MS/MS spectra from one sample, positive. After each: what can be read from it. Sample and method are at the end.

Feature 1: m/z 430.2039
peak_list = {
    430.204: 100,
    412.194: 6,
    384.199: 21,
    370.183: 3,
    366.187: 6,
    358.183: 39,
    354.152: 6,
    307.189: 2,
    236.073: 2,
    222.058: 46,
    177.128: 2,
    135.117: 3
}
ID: C24H32NO4S+; most likely C24H31NO4S as [M+H]+. No structure assigned. RT 10.6 min.
Fragment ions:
  430.204: C24H32NO4S+ (precursor)
  412.194: C24H30NO3S+ (loss of H2O)
  384.199: C23H30NO2S+ (loss of CH2O2)
  370.183: C22H28NO2S+ (loss of C2H4O2)
  366.187: C23H28NOS+ (loss of CH2O2 + H2O)
  358.183: C21H28NO2S+ (loss of C3H4O2)
  354.152: C21H24NO2S+ (loss of C3H8O2)
  307.189: C18H27O4+
  236.073: C12H14NO2S+
  222.058: C11H12NO2S+
  177.128: C12H17O+
  135.117: C10H15+

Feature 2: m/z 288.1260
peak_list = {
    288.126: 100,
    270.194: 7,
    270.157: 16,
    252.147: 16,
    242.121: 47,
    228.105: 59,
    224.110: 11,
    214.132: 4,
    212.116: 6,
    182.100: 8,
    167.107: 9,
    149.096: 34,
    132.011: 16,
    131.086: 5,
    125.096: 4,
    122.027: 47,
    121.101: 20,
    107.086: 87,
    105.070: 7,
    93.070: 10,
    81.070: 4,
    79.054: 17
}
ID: C13H22NO4S+; most likely C13H21NO4S as [M+H]+. No structure assigned. Class: Carboxylic acids and derivatives. RT 10.6 min.
Fragment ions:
  288.126: C13H22NO4S+ (precursor)
  242.121: C12H20NO2S+ (loss of CH2O2)
  228.105: C11H18NO2S+ (loss of C2H4O2)
  224.110: C12H18NOS+ (loss of CH2O2 + H2O)
  182.100: C10H16NS+
  167.107: C10H15O2+
  149.096: C10H13O+
  132.011: C4H6NO2S+
  131.086: C10H11+
  125.096: C8H13O+
  122.027: C3H8NO2S+
  121.101: C9H13+
  107.086: C8H11+
  105.070: C8H9+
  93.070: C7H9+
  81.070: C6H9+
  79.054: C6H7+

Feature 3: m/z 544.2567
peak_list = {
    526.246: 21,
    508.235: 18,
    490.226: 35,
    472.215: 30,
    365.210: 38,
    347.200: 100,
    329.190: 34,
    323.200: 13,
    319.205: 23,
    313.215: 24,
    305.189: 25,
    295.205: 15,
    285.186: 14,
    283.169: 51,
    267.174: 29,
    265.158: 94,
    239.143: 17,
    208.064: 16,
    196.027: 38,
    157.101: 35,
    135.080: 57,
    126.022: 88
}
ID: C26H42NO9S+; most likely C26H41NO9S as [M+H]+. No structure assigned. RT 10.6 min.
Fragment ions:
  526.246: C26H40NO8S+ (loss of H2O)
  508.235: C26H38NO7S+ (loss of 2 H2O)
  490.226: C26H36NO6S+ (loss of 3 H2O)
  472.215: C26H34NO5S+ (loss of H8O4)
  365.210: C24H29O3+
  347.200: C24H27O2+
  329.190: C24H25O+
  319.205: C23H27O+
  313.215: C21H29O2+
  295.205: C21H27O+
  285.186: C19H25O2+
  283.169: C19H23O2+
  267.174: C19H23O+
  265.158: C19H21O+
  239.143: C17H19O+
  208.064: C7H14NO4S+
  196.027: C5H10NO5S+
  157.101: C12H13+
  135.080: C9H11O+
  126.022: C2H8NO3S+

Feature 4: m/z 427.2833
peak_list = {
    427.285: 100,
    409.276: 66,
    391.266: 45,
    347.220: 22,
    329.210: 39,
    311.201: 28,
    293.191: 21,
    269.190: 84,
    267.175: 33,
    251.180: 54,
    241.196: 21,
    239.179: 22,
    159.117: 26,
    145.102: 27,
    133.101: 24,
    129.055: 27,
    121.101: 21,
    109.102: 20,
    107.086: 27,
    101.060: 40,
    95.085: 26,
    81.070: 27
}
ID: Composition C27H39O4+; not identified further. RT 10.6 min.
Fragment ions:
  427.285: C27H39O4+ (precursor)
  329.210: C21H29O3+ (loss of C6H10O)
  311.201: C21H27O2+
  293.191: C21H25O+
  269.190: C19H25O+
  267.175: C19H23O+
  251.180: C19H23+
  239.179: C18H23+
  159.117: C12H15+
  145.102: C11H13+
  133.101: C10H13+
  129.055: C6H9O3+
  121.101: C9H13+
  109.102: C8H13+
  107.086: C8H11+
  101.060: C5H9O2+
  95.085: C7H11+
  81.070: C6H9+

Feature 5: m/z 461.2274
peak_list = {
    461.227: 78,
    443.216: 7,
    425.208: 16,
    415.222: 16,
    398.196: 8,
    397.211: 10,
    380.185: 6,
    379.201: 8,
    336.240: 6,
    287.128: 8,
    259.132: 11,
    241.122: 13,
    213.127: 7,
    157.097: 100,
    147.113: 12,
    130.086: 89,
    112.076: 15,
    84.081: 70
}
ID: C24H33N2O7+; most likely C24H32N2O7 as [M+H]+. No structure assigned. RT 10.6 min.
Fragment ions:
  461.227: C24H33N2O7+ (precursor)
  443.216: C24H31N2O6+ (loss of H2O)
  425.208: C24H29N2O5+ (loss of 2 H2O)
  415.222: C23H31N2O5+ (loss of CH2O2)
  398.196: C23H28NO5+ (loss of CH5NO2)
  397.211: C23H29N2O4+ (loss of CH2O2 + H2O)
  380.185: C23H26NO4+ (loss of CH7NO3)
  379.201: C23H27N2O3+ (loss of CH6O4)
  287.128: C17H19O4+
  259.132: C16H19O3+
  241.122: C16H17O2+
  213.127: C15H17O+
  157.097: C7H13N2O2+
  147.113: C6H15N2O2+
  130.086: C6H12NO2+
  112.076: C6H10NO+
  84.081: C5H10N+

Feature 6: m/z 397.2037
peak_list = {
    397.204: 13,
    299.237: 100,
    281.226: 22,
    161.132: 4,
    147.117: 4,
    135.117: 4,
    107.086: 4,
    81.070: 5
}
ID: C21H33O5S+; most likely C21H32O5S as [M+H]+. No structure assigned. RT 10.6 min.
Ranked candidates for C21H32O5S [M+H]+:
  0.09 CC(=O)C1=CCC2C3CCC4CC(OS(=O)(=O)O)CCC4(C)C3CCC12C (in silico)
  0.03 CC(=O)C1CCC2C3CC=C4CCCC(OS(=O)(=O)O)C4(C)C3CCC12C
  0.88 none of these
Fragment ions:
  397.204: C21H33O5S+ (precursor)
  299.237: C21H31O+ (loss of H2O4S)
  161.132: C12H17+
  147.117: C11H15+
  135.117: C10H15+
  107.086: C8H11+
  81.070: C6H9+

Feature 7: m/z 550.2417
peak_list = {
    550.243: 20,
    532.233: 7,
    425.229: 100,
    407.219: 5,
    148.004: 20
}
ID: C26H41NNaO8S+; most likely C26H41NO8S as [M+Na]+. No structure assigned. RT 10.6 min.
Fragment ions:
  550.243: C26H41NNaO8S+ (precursor)
  532.233: C26H39NNaO7S+ (loss of H2O)
  425.229: C24H34NaO5+

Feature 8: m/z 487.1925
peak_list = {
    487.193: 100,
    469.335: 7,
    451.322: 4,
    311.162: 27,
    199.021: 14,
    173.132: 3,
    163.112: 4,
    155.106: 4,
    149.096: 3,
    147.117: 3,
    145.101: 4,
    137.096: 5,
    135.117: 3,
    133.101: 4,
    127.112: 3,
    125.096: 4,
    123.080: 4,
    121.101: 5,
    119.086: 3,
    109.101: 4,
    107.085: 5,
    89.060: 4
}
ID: C24H32NaO9+; most likely C24H32O9 as [M+Na]+. No structure assigned. RT 10.7 min.
Ranked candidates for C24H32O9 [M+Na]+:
  0.09 16-Glucuronide-estriol, CC12CCC3c4ccc(O)cc4CCC3C1CC(OC1OC(C(=O)O)C(O)C(O)C1O)C2O
  0.09 estriol 3-glucuronide, CC12CCC3c4ccc(OC5OC(C(=O)O)C(O)C(O)C5O)cc4CCC3C1CC(O)C2O
  0.08 16alpha,17alpha-estriol 17-O-(beta-glucuronate), CC12CCC3c4ccc(O)cc4CCC3C1CC(O)C2OC1OC(C(=O)O)C(O)C(O)C1O
  0.74 none of these
Fragment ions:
  487.193: C24H32NaO9+ (precursor)
  311.162: C18H24NaO3+
  199.021: C6H8NaO6+
  173.132: C13H17+
  163.112: C11H15O+
  155.106: C9H15O2+
  149.096: C10H13O+
  147.117: C11H15+
  145.101: C11H13+
  137.096: C9H13O+
  135.117: C10H15+
  133.101: C10H13+
  127.112: C8H15O+
  125.096: C8H13O+
  123.080: C8H11O+
  121.101: C9H13+
  119.086: C9H11+
  109.101: C8H13+
  107.085: C8H11+
  89.060: C4H9O2+

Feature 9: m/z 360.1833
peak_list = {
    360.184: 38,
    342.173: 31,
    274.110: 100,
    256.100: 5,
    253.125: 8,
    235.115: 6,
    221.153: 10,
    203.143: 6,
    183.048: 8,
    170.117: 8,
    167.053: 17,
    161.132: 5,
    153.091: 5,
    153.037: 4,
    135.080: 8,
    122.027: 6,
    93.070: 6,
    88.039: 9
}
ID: C17H30NO5S+; most likely C17H29NO5S as [M+H]+. No structure assigned. RT 10.7 min.
Fragment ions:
  360.184: C17H30NO5S+ (precursor)
  342.173: C17H28NO4S+ (loss of H2O)
  274.110: C12H20NO4S+ (loss of C5H10O)
  256.100: C12H18NO3S+
  253.125: C14H21O2S+
  235.115: C14H19OS+
  221.153: C14H21O2+
  203.143: C14H19O+
  183.048: C9H11O2S+
  170.117: C9H16NO2+
  167.053: C9H11OS+
  161.132: C12H17+
  153.091: C9H13O2+
  153.037: C8H9OS+
  135.080: C9H11O+
  122.027: C3H8NO2S+
  93.070: C7H9+
  88.039: C3H6NO2+

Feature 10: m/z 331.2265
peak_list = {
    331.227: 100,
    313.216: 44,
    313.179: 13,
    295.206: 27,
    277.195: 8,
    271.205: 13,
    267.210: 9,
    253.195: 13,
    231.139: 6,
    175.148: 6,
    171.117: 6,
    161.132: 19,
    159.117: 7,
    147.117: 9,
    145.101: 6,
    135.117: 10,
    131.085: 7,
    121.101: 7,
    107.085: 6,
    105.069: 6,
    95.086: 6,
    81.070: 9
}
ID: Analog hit: 9-acetyl-17-hydroxy-10,14-dimethyl-20-oxahexacyclo[11.9.0.0<2,10>.0<4,9>.0<14, 19>.0<19,21>]docosane | CC(=O)C12CCCCC1CC1C3CC4OC45CC(O)CCC5(C)C3CCC12C | [M+H]+ | delta -56.0626 | -C4H8. (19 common, 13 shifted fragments) Ion C21H31O3+, neutral C21H30O3. Treat the relationship as a lead only. RT 10.7 min.
Fragment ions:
  331.227: C21H31O3+ (precursor)
  313.216: C21H29O2+ (loss of H2O)
  295.206: C21H27O+ (loss of 2 H2O)
  277.195: C21H25+ (loss of 3 H2O)
  271.205: C19H27O+ (loss of C2H4O2)
  267.210: C20H27+ (loss of CH2O2 + H2O)
  253.195: C19H25+ (loss of C2H6O3)
  175.148: C13H19+
  171.117: C13H15+
  161.132: C12H17+
  159.117: C12H15+
  147.117: C11H15+
  145.101: C11H13+
  135.117: C10H15+
  131.085: C10H11+
  121.101: C9H13+
  107.085: C8H11+
  105.069: C8H9+
  95.086: C7H11+
  81.070: C6H9+

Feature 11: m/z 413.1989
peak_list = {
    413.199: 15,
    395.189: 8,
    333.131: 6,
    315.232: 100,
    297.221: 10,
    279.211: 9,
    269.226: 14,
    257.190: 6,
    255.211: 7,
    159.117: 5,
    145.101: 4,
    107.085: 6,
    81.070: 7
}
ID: Tentative composition C21H33O6S+. RT 10.7 min.
Fragment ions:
  413.199: C21H33O6S+ (precursor)
  395.189: C21H31O5S+ (loss of H2O)
  315.232: C21H31O2+ (loss of H2O4S)
  269.226: C20H29+
  257.190: C18H25O+
  255.211: C19H27+
  159.117: C12H15+
  145.101: C11H13+
  107.085: C8H11+
  81.070: C6H9+

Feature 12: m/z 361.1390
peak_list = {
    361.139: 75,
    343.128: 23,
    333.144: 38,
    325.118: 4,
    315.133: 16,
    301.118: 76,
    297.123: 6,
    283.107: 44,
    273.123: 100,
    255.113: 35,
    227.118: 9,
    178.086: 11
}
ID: C18H21N2O6+; most likely C18H20N2O6 as [M+H]+. No structure assigned. RT 10.7 min.
Ranked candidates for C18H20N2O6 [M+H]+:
  0.09 CC1=C(CCC(=O)O)C(=Cc2[nH]c(C=O)c(C)c2CCC(=O)O)NC1=O (in silico)
  0.03 Cc1c(-c2[nH]c(C=O)c(CCC(=O)O)c2C)[nH]c(C=O)c1CCC(=O)O (in silico)
  0.03 Cc1c(C=O)[nH]c(-c2[nH]c(C=O)c(C)c2CCC(=O)O)c1CCC(=O)O (in silico)
  0.85 none of these
Fragment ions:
  361.139: C18H21N2O6+ (precursor)
  343.128: C18H19N2O5+ (loss of H2O)
  333.144: C17H21N2O5+ (loss of CO)
  325.118: C18H17N2O4+ (loss of 2 H2O)
  315.133: C17H19N2O4+ (loss of CH2O2)
  301.118: C16H17N2O4+ (loss of C2H4O2)
  297.123: C17H17N2O3+ (loss of CH2O2 + H2O)
  283.107: C16H15N2O3+ (loss of C2H6O3)
  273.123: C15H17N2O3+ (loss of C3H4O3)
  255.113: C15H15N2O2+
  227.118: C14H15N2O+
  178.086: C10H12NO2+

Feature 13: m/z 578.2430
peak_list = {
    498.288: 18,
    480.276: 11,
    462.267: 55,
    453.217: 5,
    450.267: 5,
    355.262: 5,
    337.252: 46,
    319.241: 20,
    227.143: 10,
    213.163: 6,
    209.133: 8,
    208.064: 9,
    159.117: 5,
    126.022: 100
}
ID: Composition C26H44NO9S2+; not identified further. RT 10.7 min.
Fragment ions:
  498.288: C26H44NO6S+ (loss of SO3)
  480.276: C26H42NO5S+ (loss of H2O4S)
  453.217: C20H37O9S+
  450.267: C25H40NO4S+
  355.262: C24H35O2+
  337.252: C24H33O+
  319.241: C24H31+
  227.143: C16H19O+
  213.163: C16H21+
  209.133: C16H17+
  208.064: C7H14NO4S+
  159.117: C12H15+
  126.022: C2H8NO3S+

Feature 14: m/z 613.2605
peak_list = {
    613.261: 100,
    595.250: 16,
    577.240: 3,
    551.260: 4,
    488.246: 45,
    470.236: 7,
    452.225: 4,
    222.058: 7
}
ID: Best formula C35H34F2N4O4 as [M+H]+; not identified further. RT 10.7 min.
Fragment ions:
  613.261: C35H35F2N4O4+ (precursor)
  595.250: C35H33F2N4O3+ (loss of H2O)
  577.240: C35H31F2N4O2+ (loss of 2 H2O)
  551.260: C34H33F2N4O+ (loss of CH2O3)
  222.058: C8H10F2NO4+

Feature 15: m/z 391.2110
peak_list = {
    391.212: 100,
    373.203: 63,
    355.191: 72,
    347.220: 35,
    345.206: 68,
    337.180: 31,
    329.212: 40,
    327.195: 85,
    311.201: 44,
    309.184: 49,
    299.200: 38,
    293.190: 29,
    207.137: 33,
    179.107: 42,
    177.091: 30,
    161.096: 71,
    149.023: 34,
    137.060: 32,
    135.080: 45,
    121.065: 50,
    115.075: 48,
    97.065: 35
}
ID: Composition C22H31O6+; not identified further. RT 10.8 min.
Fragment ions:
  391.212: C22H31O6+ (precursor)
  355.191: C22H27O4+ (loss of 2 H2O)
  347.220: C21H31O4+ (loss of CO2)
  345.206: C21H29O4+ (loss of CH2O2)
  337.180: C22H25O3+ (loss of 3 H2O)
  329.212: C21H29O3+ (loss of CH2O3)
  327.195: C21H27O3+ (loss of CH2O2 + H2O)
  311.201: C21H27O2+ (loss of CH4O4)
  309.184: C21H25O2+ (loss of CH6O4)
  299.200: C20H27O2+ (loss of C2H4O4)
  293.190: C21H25O+ (loss of CH6O5)
  207.137: C13H19O2+
  179.107: C11H15O2+
  177.091: C11H13O2+
  161.096: C11H13O+
  149.023: C8H5O3+
  137.060: C8H9O2+
  135.080: C9H11O+
  121.065: C8H9O+
  115.075: C6H11O2+
  97.065: C6H9O+

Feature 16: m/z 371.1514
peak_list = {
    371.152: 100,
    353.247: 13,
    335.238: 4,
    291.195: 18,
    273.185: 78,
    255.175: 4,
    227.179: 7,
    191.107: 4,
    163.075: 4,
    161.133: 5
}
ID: C18H27O6S+; most likely C18H26O6S as [M+H]+. No structure assigned. RT 10.8 min.
Fragment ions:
  371.152: C18H27O6S+ (precursor)
  291.195: C18H27O3+ (loss of SO3)
  273.185: C18H25O2+ (loss of H2O4S)
  227.179: C17H23+
  191.107: C12H15O2+
  163.075: C10H11O2+
  161.133: C12H17+

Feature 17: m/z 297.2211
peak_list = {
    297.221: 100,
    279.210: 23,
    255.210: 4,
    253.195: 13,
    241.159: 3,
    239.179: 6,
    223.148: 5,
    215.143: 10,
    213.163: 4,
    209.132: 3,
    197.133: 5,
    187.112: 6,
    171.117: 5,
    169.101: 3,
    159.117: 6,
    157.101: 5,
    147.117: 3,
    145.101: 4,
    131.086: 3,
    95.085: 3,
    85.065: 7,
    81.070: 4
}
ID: Composition C21H29O+; not identified further. Class: Steroids and steroid derivatives. RT 10.8 min.
Fragment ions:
  297.221: C21H29O+ (precursor)
  279.210: C21H27+ (loss of H2O)
  255.210: C19H27+ (loss of C2H2O)
  253.195: C19H25+ (loss of C2H4O)
  241.159: C17H21O+ (loss of C4H8)
  239.179: C18H23+ (loss of C3H6O)
  223.148: C17H19+ (loss of C4H10O)
  215.143: C15H19O+ (loss of C6H10)
  213.163: C16H21+ (loss of C5H8O)
  209.132: C16H17+ (loss of C5H12O)
  197.133: C15H17+
  187.112: C13H15O+
  171.117: C13H15+
  169.101: C13H13+
  159.117: C12H15+
  157.101: C12H13+
  147.117: C11H15+
  145.101: C11H13+
  131.086: C10H11+
  95.085: C7H11+
  85.065: C5H9O+
  81.070: C6H9+

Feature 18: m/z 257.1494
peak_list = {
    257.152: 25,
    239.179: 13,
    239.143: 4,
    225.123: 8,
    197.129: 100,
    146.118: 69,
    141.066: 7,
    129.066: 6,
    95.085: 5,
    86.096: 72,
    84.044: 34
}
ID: Composition C12H21N2O4+; not identified further. RT 10.8 min.
Ranked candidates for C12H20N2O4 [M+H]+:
  0.18 Pyroglutamylleucine methyl ester, COC(=O)C(CC(C)C)NC(=O)C1CCC(=O)N1
  0.82 none of these
Fragment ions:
  257.152: C12H21N2O4+ (precursor)
  225.123: C11H17N2O3+ (loss of CH4O)
  197.129: C10H17N2O2+ (loss of C2H4O2)
  146.118: C7H16NO2+
  141.066: C6H9N2O2+
  129.066: C5H9N2O2+
  95.085: C7H11+
  86.096: C5H12N+
  84.044: C4H6NO+

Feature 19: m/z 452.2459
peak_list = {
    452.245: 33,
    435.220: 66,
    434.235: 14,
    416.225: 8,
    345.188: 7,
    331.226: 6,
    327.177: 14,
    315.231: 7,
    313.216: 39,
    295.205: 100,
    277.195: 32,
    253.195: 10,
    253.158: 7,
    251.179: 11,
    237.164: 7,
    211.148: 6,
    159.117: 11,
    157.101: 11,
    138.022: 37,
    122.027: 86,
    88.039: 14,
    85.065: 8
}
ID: Tentative composition C24H38NO5S+. RT 10.8 min.
Fragment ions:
  452.245: C24H38NO5S+ (precursor)
  435.220: C24H35O5S+ (loss of NH3)
  434.235: C24H36NO4S+ (loss of H2O)
  416.225: C24H34NO3S+ (loss of 2 H2O)
  345.188: C21H29O2S+
  331.226: C21H31O3+
  327.177: C21H27OS+
  315.231: C21H31O2+
  313.216: C21H29O2+
  295.205: C21H27O+
  277.195: C21H25+
  253.195: C19H25+
  253.158: C18H21O+
  251.179: C19H23+
  237.164: C18H21+
  211.148: C16H19+
  159.117: C12H15+
  157.101: C12H13+
  138.022: C3H8NO3S+
  122.027: C3H8NO2S+
  88.039: C3H6NO2+
  85.065: C5H9O+

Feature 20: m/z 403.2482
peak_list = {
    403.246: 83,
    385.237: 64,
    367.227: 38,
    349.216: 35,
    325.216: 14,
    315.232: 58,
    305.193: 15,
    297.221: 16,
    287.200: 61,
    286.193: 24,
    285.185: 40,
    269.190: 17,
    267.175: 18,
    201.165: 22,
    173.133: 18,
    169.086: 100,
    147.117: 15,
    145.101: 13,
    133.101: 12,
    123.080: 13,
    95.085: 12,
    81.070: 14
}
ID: The ion is best explained as C24H35O5+. RT 10.8 min.
Fragment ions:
  403.246: C24H35O5+ (precursor)
  385.237: C24H33O4+ (loss of H2O)
  367.227: C24H31O3+ (loss of 2 H2O)
  349.216: C24H29O2+ (loss of 3 H2O)
  325.216: C22H29O2+ (loss of C2H6O3)
  315.232: C21H31O2+ (loss of C3H4O3)
  297.221: C21H29O+
  287.200: C19H27O2+
  286.193: C19H26O2+•
  285.185: C19H25O2+
  269.190: C19H25O+
  267.175: C19H23O+
  173.133: C13H17+
  169.086: C9H13O3+
  147.117: C11H15+
  145.101: C11H13+
  133.101: C10H13+
  123.080: C8H11O+
  95.085: C7H11+
  81.070: C6H9+

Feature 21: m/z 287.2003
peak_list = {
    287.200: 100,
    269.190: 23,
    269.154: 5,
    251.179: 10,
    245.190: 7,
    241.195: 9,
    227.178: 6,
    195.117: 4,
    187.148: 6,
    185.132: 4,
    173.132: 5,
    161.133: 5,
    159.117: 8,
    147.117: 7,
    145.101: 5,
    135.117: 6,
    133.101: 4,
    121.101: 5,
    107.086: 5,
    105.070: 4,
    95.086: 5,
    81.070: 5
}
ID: Composition C19H27O2+; not identified further. Co-elutes with scan 20, which gives this ion as a fragment: possibly formed in the source. RT 10.8 min.
Fragment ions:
  287.200: C19H27O2+ (precursor)
  269.190: C19H25O+ (loss of H2O)
  251.179: C19H23+ (loss of 2 H2O)
  245.190: C17H25O+ (loss of C2H2O)
  241.195: C18H25+ (loss of CH2O2)
  227.178: C17H23+ (loss of C2H4O2)
  187.148: C14H19+
  185.132: C14H17+
  173.132: C13H17+
  161.133: C12H17+
  159.117: C12H15+
  147.117: C11H15+
  145.101: C11H13+
  135.117: C10H15+
  133.101: C10H13+
  121.101: C9H13+
  107.086: C8H11+
  105.070: C8H9+
  95.086: C7H11+
  81.070: C6H9+

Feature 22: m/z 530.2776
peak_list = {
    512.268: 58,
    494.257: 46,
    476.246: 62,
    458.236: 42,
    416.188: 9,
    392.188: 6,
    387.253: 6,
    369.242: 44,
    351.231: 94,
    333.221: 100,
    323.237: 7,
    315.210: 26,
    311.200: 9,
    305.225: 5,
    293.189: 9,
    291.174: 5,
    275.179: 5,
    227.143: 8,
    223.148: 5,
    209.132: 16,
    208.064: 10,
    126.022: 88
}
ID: C26H44NO8S+; most likely C26H43NO8S as [M+H]+. No structure assigned. RT 10.8 min.
Ranked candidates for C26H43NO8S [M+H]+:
  0.27 CC(C=CC(=O)NCCS(=O)(=O)O)C1CCC2C3C(O)C(O)C4CC(O)CCC4(C)C3CC(O)C12C
  0.03 CC(C=CC(=O)NCCS(=O)(=O)O)C1CCC2C3C(O)C(O)C4CC(O)C(O)CC4(C)C3CCC12C (in silico)
  0.70 none of these
Fragment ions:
  512.268: C26H42NO7S+ (loss of H2O)
  494.257: C26H40NO6S+ (loss of 2 H2O)
  476.246: C26H38NO5S+ (loss of 3 H2O)
  458.236: C26H36NO4S+ (loss of H8O4)
  416.188: C23H30NO4S+
  387.253: C24H35O4+
  369.242: C24H33O3+
  351.231: C24H31O2+
  333.221: C24H29O+
  323.237: C23H31O+
  315.210: C24H27+
  305.225: C23H29+
  291.174: C21H23O+
  275.179: C21H23+
  227.143: C16H19O+
  223.148: C17H19+
  209.132: C16H17+
  208.064: C7H14NO4S+
  126.022: C2H8NO3S+

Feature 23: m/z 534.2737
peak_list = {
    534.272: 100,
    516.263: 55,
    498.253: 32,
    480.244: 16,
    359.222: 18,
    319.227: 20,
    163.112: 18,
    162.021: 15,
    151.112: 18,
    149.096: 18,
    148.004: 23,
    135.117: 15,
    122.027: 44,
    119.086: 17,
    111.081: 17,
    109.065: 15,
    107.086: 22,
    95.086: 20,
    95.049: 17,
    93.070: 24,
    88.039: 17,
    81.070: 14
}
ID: Composition C25H44NO9S+; not identified further. RT 10.9 min.
Fragment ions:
  534.272: C25H44NO9S+ (precursor)
  516.263: C25H42NO8S+ (loss of H2O)
  498.253: C25H40NO7S+ (loss of 2 H2O)
  359.222: C22H31O4+
  319.227: C20H31O3+
  163.112: C11H15O+
  162.021: C5H8NO3S+
  151.112: C10H15O+
  149.096: C10H13O+
  135.117: C10H15+
  122.027: C3H8NO2S+
  119.086: C9H11+
  111.081: C7H11O+
  109.065: C7H9O+
  107.086: C8H11+
  95.086: C7H11+
  95.049: C6H7O+
  93.070: C7H9+
  88.039: C3H6NO2+
  81.070: C6H9+

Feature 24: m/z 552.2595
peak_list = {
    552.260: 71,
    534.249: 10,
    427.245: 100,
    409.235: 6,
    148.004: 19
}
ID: C26H43NNaO8S+; most likely C26H43NO8S as [M+Na]+. No structure assigned. RT 10.9 min.
Ranked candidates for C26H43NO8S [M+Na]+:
  0.15 CC(C=CC(=O)NCCS(=O)(=O)O)C1CCC2C3C(O)C(O)C4CC(O)CCC4(C)C3CC(O)C12C
  0.85 none of these
Fragment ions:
  552.260: C26H43NNaO8S+ (precursor)
  534.249: C26H41NNaO7S+ (loss of H2O)
  427.245: C24H36NaO5+
  148.004: C2H7NNaO3S+

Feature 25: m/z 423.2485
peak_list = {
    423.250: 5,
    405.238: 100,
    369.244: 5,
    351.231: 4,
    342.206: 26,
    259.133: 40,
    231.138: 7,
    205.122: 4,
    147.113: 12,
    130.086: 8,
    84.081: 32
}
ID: C22H35N2O6+; most likely C22H34N2O6 as [M+H]+. No structure assigned. RT 10.9 min.
Fragment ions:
  423.250: C22H35N2O6+ (precursor)
  405.238: C22H33N2O5+ (loss of H2O)
  342.206: C21H28NO3+ (loss of CH7NO3)
  259.133: C16H19O3+
  231.138: C15H19O2+
  205.122: C13H17O2+
  147.113: C6H15N2O2+
  130.086: C6H12NO2+
  84.081: C5H10N+

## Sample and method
Species: Homo sapiens
Material: meconium
Method: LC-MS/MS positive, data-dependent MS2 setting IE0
Dataset: Metabolomic Profiling of Biological Reference Materials using a Multi-Platform High Resolution Mass Spectrometric Approach
